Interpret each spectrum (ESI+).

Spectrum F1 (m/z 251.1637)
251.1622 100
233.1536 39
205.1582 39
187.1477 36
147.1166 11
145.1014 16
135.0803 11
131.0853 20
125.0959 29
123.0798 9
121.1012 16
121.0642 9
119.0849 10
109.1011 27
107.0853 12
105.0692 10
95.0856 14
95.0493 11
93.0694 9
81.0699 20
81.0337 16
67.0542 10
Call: Not annotated. RT = 209 s

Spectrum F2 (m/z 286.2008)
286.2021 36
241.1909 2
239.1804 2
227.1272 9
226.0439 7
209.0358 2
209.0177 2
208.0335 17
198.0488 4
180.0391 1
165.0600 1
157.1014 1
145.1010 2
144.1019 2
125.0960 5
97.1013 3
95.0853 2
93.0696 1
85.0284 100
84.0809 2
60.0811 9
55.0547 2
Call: Fragments are those of a acylcarnitine. Mass fits CAR 8:1, C15H27NO4, as [M+H]+. RT = 210 s.
Peaks:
  286.2021: C15H28NO4+ (precursor)
  227.1272: C12H19O4+
  125.0960: C8H13O+
  85.0284: C4H5O2+
  60.0811: C3H10N+

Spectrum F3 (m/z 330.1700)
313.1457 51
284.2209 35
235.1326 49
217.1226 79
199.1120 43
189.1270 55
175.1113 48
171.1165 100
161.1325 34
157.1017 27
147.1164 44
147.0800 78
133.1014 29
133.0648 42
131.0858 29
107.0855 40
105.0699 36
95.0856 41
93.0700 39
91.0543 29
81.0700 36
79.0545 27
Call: Composition C19H24NO4+; not identified further. RT = 218 s.
Peaks:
  235.1326: C14H19O3+
  217.1226: C14H17O2+
  199.1120: C14H15O+
  189.1270: C13H17O+
  175.1113: C12H15O+
  171.1165: C13H15+
  161.1325: C12H17+
  157.1017: C12H13+
  147.1164: C11H15+
  147.0800: C10H11O+
  133.1014: C10H13+
  133.0648: C9H9O+
  131.0858: C10H11+
  107.0855: C8H11+
  105.0699: C8H9+
  95.0856: C7H11+
  93.0700: C7H9+
  91.0543: C7H7+
  81.0700: C6H9+
  79.0545: C6H7+

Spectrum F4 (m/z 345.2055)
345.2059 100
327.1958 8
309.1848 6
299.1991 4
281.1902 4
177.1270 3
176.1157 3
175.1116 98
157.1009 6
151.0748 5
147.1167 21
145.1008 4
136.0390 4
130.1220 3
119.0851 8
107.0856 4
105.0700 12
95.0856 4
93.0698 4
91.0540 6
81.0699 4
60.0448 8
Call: Composition C21H29O4+; not identified further. RT = 220 s.
Peaks:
  345.2059: C21H29O4+ (precursor)
  327.1958: C21H27O3+
  309.1848: C21H25O2+
  175.1116: C12H15O+
  157.1009: C12H13+
  151.0748: C9H11O2+
  147.1167: C11H15+
  119.0851: C9H11+
  107.0856: C8H11+
  105.0700: C8H9+
  95.0856: C7H11+
  91.0540: C7H7+
  81.0699: C6H9+

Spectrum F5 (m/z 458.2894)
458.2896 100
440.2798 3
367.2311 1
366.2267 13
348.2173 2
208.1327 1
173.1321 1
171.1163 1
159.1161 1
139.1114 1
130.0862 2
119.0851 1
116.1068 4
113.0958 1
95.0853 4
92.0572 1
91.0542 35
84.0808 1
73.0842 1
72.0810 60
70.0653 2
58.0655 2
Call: Best ion formula, uncertain: C27H40NO5+. RT = 225 s.
Peaks:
  458.2896: C27H40NO5+ (precursor)
  440.2798: C27H38NO4+
  366.2267: C20H32NO5+
  116.1068: C6H14NO+
  95.0853: C7H11+
  91.0542: C7H7+
  72.0810: C4H10N+

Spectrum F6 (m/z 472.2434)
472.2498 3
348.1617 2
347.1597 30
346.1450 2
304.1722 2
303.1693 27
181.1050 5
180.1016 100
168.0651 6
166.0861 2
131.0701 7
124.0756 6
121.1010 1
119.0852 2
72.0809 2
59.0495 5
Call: Composition C25H34N3O6+; not identified further. This ion alone may not settle the call. RT = 227 s.
Peaks:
  347.1597: C18H23N2O5+
  303.1693: C17H23N2O3+
  180.1016: C10H14NO2+
  168.0651: C8H10NO3+
  131.0701: C6H11O3+
  124.0756: C7H10NO+
  59.0495: C3H7O+

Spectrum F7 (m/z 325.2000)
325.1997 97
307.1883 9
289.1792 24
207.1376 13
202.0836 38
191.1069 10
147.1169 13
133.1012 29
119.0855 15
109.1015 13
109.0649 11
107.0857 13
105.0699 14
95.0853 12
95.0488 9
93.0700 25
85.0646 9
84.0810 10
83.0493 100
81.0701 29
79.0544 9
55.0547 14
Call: Formula only (level 4): ion C18H29O5+; adduct uncertain. RT = 229 s.
Peaks:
  325.1997: C18H29O5+ (precursor)
  289.1792: C18H25O3+
  207.1376: C13H19O2+
  191.1069: C12H15O2+
  147.1169: C11H15+
  133.1012: C10H13+
  119.0855: C9H11+
  109.1015: C8H13+
  109.0649: C7H9O+
  107.0857: C8H11+
  105.0699: C8H9+
  95.0853: C7H11+
  95.0488: C6H7O+
  93.0700: C7H9+
  85.0646: C5H9O+
  83.0493: C5H7O+
  81.0701: C6H9+
  79.0544: C6H7+
  55.0547: C4H7+

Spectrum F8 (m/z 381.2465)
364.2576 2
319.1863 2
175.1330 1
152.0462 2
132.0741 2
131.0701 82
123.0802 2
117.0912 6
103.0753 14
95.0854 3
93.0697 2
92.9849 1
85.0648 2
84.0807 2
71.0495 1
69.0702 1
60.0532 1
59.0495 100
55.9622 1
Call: C18H37O8+; most likely C18H36O8 as [M+H]+. No structure assigned. Class: Organooxygen compounds. RT = 234 s.
Chance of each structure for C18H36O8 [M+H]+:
  0.18 CC(O)COC(C)COC(C)COC(C)COC(C)COC(C)C(=O)O (in silico)
  0.05 CC(O)COC(C)COC(C)COC(C)C(=O)OC(C)COC(C)CO
  0.03 CC(O)COC(C)COC(C)COC(C)COC(C)COCCC(=O)O
  0.74 something else
Peaks:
  131.0701: C6H11O3+
  117.0912: C6H13O2+
  103.0753: C5H11O2+
  59.0495: C3H7O+

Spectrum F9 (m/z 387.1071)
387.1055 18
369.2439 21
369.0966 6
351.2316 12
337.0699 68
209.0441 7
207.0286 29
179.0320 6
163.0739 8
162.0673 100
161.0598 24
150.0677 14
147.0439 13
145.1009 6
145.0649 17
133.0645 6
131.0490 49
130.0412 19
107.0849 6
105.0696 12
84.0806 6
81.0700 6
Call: Tentative: Cleomiscosin A (C20H18O8, [M+H]+), COc1cc(C2Oc3c(OC)cc4ccc(=O)oc4c3OC2CO)ccc1O, or a close isomer. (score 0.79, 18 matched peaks). RT = 235 s.
Peaks:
  387.1055: C20H19O8+ (precursor)
  369.0966: C20H17O7+
  337.0699: C19H13O6+
  209.0441: C10H9O5+
  207.0286: C10H7O5+
  162.0673: C10H10O2+•
  161.0598: C10H9O2+
  150.0677: C9H10O2+•
  147.0439: C9H7O2+
  145.0649: C10H9O+
  133.0645: C9H9O+
  131.0490: C9H7O+
  130.0412: C9H6O+•
  105.0696: C8H9+

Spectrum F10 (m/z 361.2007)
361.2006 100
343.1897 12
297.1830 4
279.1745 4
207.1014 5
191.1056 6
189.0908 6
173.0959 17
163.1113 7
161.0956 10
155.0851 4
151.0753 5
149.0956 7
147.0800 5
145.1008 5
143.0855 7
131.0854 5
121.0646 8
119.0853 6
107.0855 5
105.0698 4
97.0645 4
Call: Level 4: C21H29O5+. RT = 238 s.
Peaks:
  361.2006: C21H29O5+ (precursor)
  343.1897: C21H27O4+
  279.1745: C20H23O+
  207.1014: C12H15O3+
  191.1056: C12H15O2+
  189.0908: C12H13O2+
  173.0959: C12H13O+
  163.1113: C11H15O+
  161.0956: C11H13O+
  155.0851: C12H11+
  151.0753: C9H11O2+
  149.0956: C10H13O+
  147.0800: C10H11O+
  145.1008: C11H13+
  143.0855: C11H11+
  131.0854: C10H11+
  121.0646: C8H9O+
  119.0853: C9H11+
  107.0855: C8H11+
  105.0698: C8H9+
  97.0645: C6H9O+

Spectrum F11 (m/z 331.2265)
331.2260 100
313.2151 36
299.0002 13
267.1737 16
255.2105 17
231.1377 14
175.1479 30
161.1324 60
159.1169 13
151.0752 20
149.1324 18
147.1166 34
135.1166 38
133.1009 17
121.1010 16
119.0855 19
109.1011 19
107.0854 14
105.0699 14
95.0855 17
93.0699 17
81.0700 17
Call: Composition C21H31O3+; not identified further. Class: Steroids and steroid derivatives. RT = 239 s.
Peaks:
  331.2260: C21H31O3+ (precursor)
  313.2151: C21H29O2+
  267.1737: C19H23O+
  255.2105: C19H27+
  231.1377: C15H19O2+
  175.1479: C13H19+
  161.1324: C12H17+
  159.1169: C12H15+
  151.0752: C9H11O2+
  149.1324: C11H17+
  147.1166: C11H15+
  135.1166: C10H15+
  133.1009: C10H13+
  121.1010: C9H13+
  119.0855: C9H11+
  109.1011: C8H13+
  107.0854: C8H11+
  105.0699: C8H9+
  95.0855: C7H11+
  93.0699: C7H9+
  81.0700: C6H9+

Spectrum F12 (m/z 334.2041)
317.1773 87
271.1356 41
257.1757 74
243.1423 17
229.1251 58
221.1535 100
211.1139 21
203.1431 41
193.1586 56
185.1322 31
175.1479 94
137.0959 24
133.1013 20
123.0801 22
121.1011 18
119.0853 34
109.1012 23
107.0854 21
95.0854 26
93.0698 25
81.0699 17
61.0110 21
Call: Composition C16H32NO4S+; not identified further. RT = 240 s.
Peaks:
  317.1773: C16H29O4S+
  271.1356: C14H23O3S+
  229.1251: C12H21O2S+
  221.1535: C14H21O2+
  203.1431: C14H19O+
  193.1586: C13H21O+
  185.1322: C14H17+
  175.1479: C13H19+
  137.0959: C9H13O+
  133.1013: C10H13+
  123.0801: C8H11O+
  121.1011: C9H13+
  119.0853: C9H11+
  109.1012: C8H13+
  107.0854: C8H11+
  95.0854: C7H11+
  93.0698: C7H9+
  81.0699: C6H9+
  61.0110: C2H5S+

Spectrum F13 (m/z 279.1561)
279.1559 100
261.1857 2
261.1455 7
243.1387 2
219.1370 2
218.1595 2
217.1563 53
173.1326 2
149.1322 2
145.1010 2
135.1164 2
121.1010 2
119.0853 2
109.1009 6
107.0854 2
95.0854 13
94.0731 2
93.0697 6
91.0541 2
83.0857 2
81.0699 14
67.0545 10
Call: C14H24NaO4+; most likely C14H24O4 as [M+Na]+. No structure assigned. RT = 241 s.
Peaks:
  279.1559: C14H24NaO4+ (precursor)
  261.1455: C14H22NaO3+
  219.1370: C14H19O2+
  217.1563: C13H22NaO+
  135.1164: C10H15+
  121.1010: C9H13+
  119.0853: C9H11+
  109.1009: C8H13+
  107.0854: C8H11+
  95.0854: C7H11+
  93.0697: C7H9+
  91.0541: C7H7+
  83.0857: C6H11+
  81.0699: C6H9+
  67.0545: C5H7+

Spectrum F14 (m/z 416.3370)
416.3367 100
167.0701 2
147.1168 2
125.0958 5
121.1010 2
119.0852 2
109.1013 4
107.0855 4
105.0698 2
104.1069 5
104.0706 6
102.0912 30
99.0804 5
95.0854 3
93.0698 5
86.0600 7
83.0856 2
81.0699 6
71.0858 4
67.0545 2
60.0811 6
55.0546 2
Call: Best ion formula, uncertain: C23H46NO5+. RT = 241 s.
Peaks:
  416.3367: C23H46NO5+ (precursor)
  167.0701: C9H11O3+
  147.1168: C11H15+
  125.0958: C8H13O+
  121.1010: C9H13+
  119.0852: C9H11+
  109.1013: C8H13+
  107.0855: C8H11+
  105.0698: C8H9+
  104.1069: C5H14NO+
  104.0706: C4H10NO2+
  102.0912: C5H12NO+
  99.0804: C6H11O+
  95.0854: C7H11+
  93.0698: C7H9+
  86.0600: C4H8NO+
  83.0856: C6H11+
  81.0699: C6H9+
  71.0858: C5H11+
  67.0545: C5H7+
  60.0811: C3H10N+
  55.0546: C4H7+

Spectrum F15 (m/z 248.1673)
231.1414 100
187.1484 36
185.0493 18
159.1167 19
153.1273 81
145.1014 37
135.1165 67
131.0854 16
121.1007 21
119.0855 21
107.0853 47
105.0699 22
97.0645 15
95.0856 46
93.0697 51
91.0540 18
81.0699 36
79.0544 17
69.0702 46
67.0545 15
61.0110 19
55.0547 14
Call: Best ion formula, uncertain: C12H26NO2S+. RT = 248 s.
Peaks:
  231.1414: C12H23O2S+
  153.1273: C10H17O+
  135.1165: C10H15+
  131.0854: C10H11+
  121.1007: C9H13+
  119.0855: C9H11+
  107.0853: C8H11+
  105.0699: C8H9+
  97.0645: C6H9O+
  95.0856: C7H11+
  93.0697: C7H9+
  91.0540: C7H7+
  81.0699: C6H9+
  79.0544: C6H7+
  69.0702: C5H9+
  67.0545: C5H7+
  61.0110: C2H5S+
  55.0547: C4H7+

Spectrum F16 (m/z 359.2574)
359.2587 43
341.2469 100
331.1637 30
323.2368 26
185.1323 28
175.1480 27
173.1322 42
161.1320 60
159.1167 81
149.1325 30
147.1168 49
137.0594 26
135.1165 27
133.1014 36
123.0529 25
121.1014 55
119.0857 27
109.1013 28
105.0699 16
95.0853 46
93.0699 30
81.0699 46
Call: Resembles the [M+H-2H2O]+ spectrum of Muricholic acid (CC(CCC(=O)O)C1CCC2C3C(O)C(O)C4CC(O)CCC4(C)C3CCC12C, m/z 373.2737); the precursor differs by -CH2. Ion formula C23H35O3+. The link is tentative. RT = 250 s.
Peaks:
  359.2587: C23H35O3+ (precursor)
  341.2469: C23H33O2+
  323.2368: C23H31O+
  185.1323: C14H17+
  175.1480: C13H19+
  173.1322: C13H17+
  161.1320: C12H17+
  159.1167: C12H15+
  149.1325: C11H17+
  147.1168: C11H15+
  135.1165: C10H15+
  133.1014: C10H13+
  121.1014: C9H13+
  119.0857: C9H11+
  109.1013: C8H13+
  105.0699: C8H9+
  95.0853: C7H11+
  93.0699: C7H9+
  81.0699: C6H9+

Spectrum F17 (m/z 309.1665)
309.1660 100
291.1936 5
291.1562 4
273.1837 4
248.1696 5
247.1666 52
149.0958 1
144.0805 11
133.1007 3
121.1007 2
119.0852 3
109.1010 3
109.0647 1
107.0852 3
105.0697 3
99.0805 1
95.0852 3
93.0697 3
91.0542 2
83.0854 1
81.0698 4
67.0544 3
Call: C15H26NaO5+; most likely C15H26O5 as [M+Na]+. No structure assigned. RT = 252 s.
Peaks:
  309.1660: C15H26NaO5+ (precursor)
  291.1562: C15H24NaO4+
  247.1666: C14H24NaO2+
  133.1007: C10H13+
  119.0852: C9H11+
  109.1010: C8H13+
  107.0852: C8H11+
  105.0697: C8H9+
  95.0852: C7H11+
  93.0697: C7H9+
  81.0698: C6H9+
  67.0544: C5H7+

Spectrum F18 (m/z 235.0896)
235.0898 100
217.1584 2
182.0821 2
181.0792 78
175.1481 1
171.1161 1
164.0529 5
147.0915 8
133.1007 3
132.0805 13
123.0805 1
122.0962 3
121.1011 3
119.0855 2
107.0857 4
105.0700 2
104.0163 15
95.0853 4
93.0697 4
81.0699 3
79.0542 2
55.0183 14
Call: C12H15N2OS+; most likely C12H14N2OS as [M+H]+. No structure assigned. Class: Benzene and substituted derivatives. RT = 253 s.
Chance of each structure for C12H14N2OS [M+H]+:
  0.49 2-(2,6-dimethylphenyl)imino-1,3-thiazinan-4-one, Cc1cccc(C)c1N=C1NC(=O)CCS1
  0.13 2-(2,4-dimethylphenyl)imino-1,3-thiazinan-4-one, Cc1ccc(N=C2NC(=O)CCS2)c(C)c1
  0.38 something else
Peaks:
  235.0898: C12H15N2OS+ (precursor)
  181.0792: C9H13N2S+
  164.0529: C9H10NS+
  147.0915: C9H11N2+
  133.1007: C10H13+
  132.0805: C9H10N+
  122.0962: C8H12N+
  121.1011: C9H13+
  107.0857: C8H11+
  104.0163: C3H6NOS+
  95.0853: C7H11+
  93.0697: C7H9+
  81.0699: C6H9+
  55.0183: C3H3O+

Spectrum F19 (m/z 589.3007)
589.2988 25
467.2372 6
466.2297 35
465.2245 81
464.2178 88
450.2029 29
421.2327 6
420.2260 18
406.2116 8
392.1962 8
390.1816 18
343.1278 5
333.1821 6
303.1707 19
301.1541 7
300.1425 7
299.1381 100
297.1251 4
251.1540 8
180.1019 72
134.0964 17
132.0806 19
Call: C33H41N4O6+; most likely C33H40N4O6 as [M+H]+. No structure assigned. Class: Tetrapyrroles and derivatives. RT = 257 s.
Chance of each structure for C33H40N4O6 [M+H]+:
  0.14 CCC1=C(C)C(=CC2=NC(=Cc3[nH]c(CC4NC(=O)C(C)=C4CC)c(C)c3CCC(=O)O)C(CCC(=O)O)=C2C)NC1=O (in silico)
  0.86 something else
Peaks:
  589.2988: C33H41N4O6+ (precursor)
  465.2245: C26H31N3O5+•
  464.2178: C26H30N3O5+
  450.2029: C25H28N3O5+
  421.2327: C22H33N2O6+
  420.2260: C25H30N3O3+
  406.2116: C24H28N3O3+
  392.1962: C23H26N3O3+
  390.1816: C23H24N3O3+
  343.1278: C18H19N2O5+
  303.1707: C17H23N2O3+
  301.1541: C17H21N2O3+
  299.1381: C17H19N2O3+
  251.1540: C17H19N2+
  180.1019: C10H14NO2+
  134.0964: C9H12N+
  132.0806: C9H10N+

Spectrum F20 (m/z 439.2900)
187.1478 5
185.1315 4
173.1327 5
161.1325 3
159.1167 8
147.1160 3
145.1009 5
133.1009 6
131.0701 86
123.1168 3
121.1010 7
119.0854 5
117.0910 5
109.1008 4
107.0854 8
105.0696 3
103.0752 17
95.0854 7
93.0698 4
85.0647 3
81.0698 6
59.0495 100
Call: C21H43O9+; most likely C21H42O9 as [M+H]+. No structure assigned. Class: Organooxygen compounds. RT = 257 s.
Chance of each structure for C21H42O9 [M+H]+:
  0.17 CC(O)COC(C)COC(C)COC(C)COC(C)COC(C)COC(C)C(=O)O (in silico)
  0.08 CC(O)COC(C)COC(C)COC(C)COC(C)COC(C)COCCC(=O)O
  0.75 something else
Peaks:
  187.1478: C14H19+
  185.1315: C14H17+
  173.1327: C13H17+
  159.1167: C12H15+
  145.1009: C11H13+
  133.1009: C10H13+
  131.0701: C6H11O3+
  121.1010: C9H13+
  119.0854: C9H11+
  117.0910: C6H13O2+
  109.1008: C8H13+
  107.0854: C8H11+
  103.0752: C5H11O2+
  95.0854: C7H11+
  93.0698: C7H9+
  81.0698: C6H9+
  59.0495: C3H7O+

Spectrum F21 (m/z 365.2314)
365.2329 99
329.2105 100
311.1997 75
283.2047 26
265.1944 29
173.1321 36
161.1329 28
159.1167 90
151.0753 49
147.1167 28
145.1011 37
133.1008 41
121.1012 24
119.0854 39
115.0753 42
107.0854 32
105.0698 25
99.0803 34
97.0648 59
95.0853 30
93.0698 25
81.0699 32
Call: C21H33O5+; most likely C21H32O5 as [M+H]+. No structure assigned. RT = 259 s.
Peaks:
  365.2329: C21H33O5+ (precursor)
  329.2105: C21H29O3+
  311.1997: C21H27O2+
  283.2047: C20H27O+
  265.1944: C20H25+
  173.1321: C13H17+
  161.1329: C12H17+
  159.1167: C12H15+
  151.0753: C9H11O2+
  147.1167: C11H15+
  145.1011: C11H13+
  133.1008: C10H13+
  121.1012: C9H13+
  119.0854: C9H11+
  115.0753: C6H11O2+
  107.0854: C8H11+
  105.0698: C8H9+
  99.0803: C6H11O+
  97.0648: C6H9O+
  95.0853: C7H11+
  93.0698: C7H9+
  81.0699: C6H9+

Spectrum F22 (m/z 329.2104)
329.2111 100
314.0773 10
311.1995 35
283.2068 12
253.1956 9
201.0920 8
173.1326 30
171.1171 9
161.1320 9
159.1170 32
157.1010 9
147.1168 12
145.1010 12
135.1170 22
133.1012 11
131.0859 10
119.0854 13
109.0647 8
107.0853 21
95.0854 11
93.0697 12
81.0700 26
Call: Composition C21H29O3+; not identified further. Possibly an in-source product of F21. RT = 261 s.
Peaks:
  329.2111: C21H29O3+ (precursor)
  311.1995: C21H27O2+
  253.1956: C19H25+
  173.1326: C13H17+
  171.1171: C13H15+
  161.1320: C12H17+
  159.1170: C12H15+
  157.1010: C12H13+
  147.1168: C11H15+
  145.1010: C11H13+
  135.1170: C10H15+
  133.1012: C10H13+
  131.0859: C10H11+
  119.0854: C9H11+
  109.0647: C7H9O+
  107.0853: C8H11+
  95.0854: C7H11+
  93.0697: C7H9+
  81.0700: C6H9+

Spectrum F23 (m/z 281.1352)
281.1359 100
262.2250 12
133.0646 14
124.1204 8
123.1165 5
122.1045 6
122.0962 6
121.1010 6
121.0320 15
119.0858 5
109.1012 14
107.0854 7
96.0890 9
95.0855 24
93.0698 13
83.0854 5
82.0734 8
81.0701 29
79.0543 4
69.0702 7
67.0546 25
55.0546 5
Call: Composition C13H22NaO5+; not identified further. This ion alone may not settle the call. RT = 261 s.
Peaks:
  281.1359: C13H22NaO5+ (precursor)
  133.0646: C9H9O+
  123.1165: C9H15+
  121.1010: C9H13+
  119.0858: C9H11+
  109.1012: C8H13+
  107.0854: C8H11+
  95.0855: C7H11+
  93.0698: C7H9+
  83.0854: C6H11+
  81.0701: C6H9+
  79.0543: C6H7+
  69.0702: C5H9+
  67.0546: C5H7+
  55.0546: C4H7+

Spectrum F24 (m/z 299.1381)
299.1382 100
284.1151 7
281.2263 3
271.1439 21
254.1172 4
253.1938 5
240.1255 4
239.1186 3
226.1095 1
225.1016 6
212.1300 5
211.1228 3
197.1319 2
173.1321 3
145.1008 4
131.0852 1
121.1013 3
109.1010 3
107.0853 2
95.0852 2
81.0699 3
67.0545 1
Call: Best ion formula, uncertain: C17H19N2O3+. RT = 261 s.
Peaks:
  299.1382: C17H19N2O3+ (precursor)
  284.1151: C16H16N2O3+•
  271.1439: C16H19N2O2+
  254.1172: C16H16NO2+
  240.1255: C15H16N2O+•
  239.1186: C15H15N2O+
  225.1016: C14H13N2O+
  212.1300: C14H16N2+•
  211.1228: C14H15N2+
  197.1319: C15H17+
  173.1321: C13H17+
  145.1008: C11H13+
  131.0852: C10H11+
  121.1013: C9H13+
  109.1010: C8H13+
  107.0853: C8H11+
  95.0852: C7H11+
  81.0699: C6H9+
  67.0545: C5H7+

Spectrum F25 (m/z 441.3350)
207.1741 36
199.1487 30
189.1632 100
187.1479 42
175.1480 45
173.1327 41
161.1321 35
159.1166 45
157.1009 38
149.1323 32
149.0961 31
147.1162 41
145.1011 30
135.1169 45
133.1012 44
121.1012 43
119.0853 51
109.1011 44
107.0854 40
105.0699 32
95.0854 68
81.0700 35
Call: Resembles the [M+H]+ spectrum of 3-Hydroxy-11-ursen-28,13-olide (CC1CCC23CCC4(C)C5(C)CCC6C(C)(C)C(O)CCC6(C)C5C=CC4(OC2=O)C3C1C, m/z 455.3520); the precursor differs by -CH2. Likely C29H44O3, observed as [M+H]+. Suggests one CH2 fewer (demethylated form or lower homolog). The scaffold is a hypothesis. RT = 262 s.
Peaks:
  207.1741: C14H23O+
  189.1632: C14H21+
  187.1479: C14H19+
  175.1480: C13H19+
  173.1327: C13H17+
  161.1321: C12H17+
  159.1166: C12H15+
  157.1009: C12H13+
  149.1323: C11H17+
  147.1162: C11H15+
  145.1011: C11H13+
  135.1169: C10H15+
  133.1012: C10H13+
  121.1012: C9H13+
  119.0853: C9H11+
  109.1011: C8H13+
  107.0854: C8H11+
  105.0699: C8H9+
  95.0854: C7H11+
  81.0700: C6H9+

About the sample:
Organism: Mus musculus
MS platform: Q Exactive
Method: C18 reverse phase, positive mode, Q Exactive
Sleep: ad libitum
Time: surgery
Treatment: MV
Extract: methanol-water (1:1)
Material: stool
Strain: C57BL/6N
Latitude and longitude as deposited: 42.06 N, 87.67 W
Project: ONR Primary - Stool
Keywords: sleep, GNPS, ONR, Stool, Metabolomics
Repository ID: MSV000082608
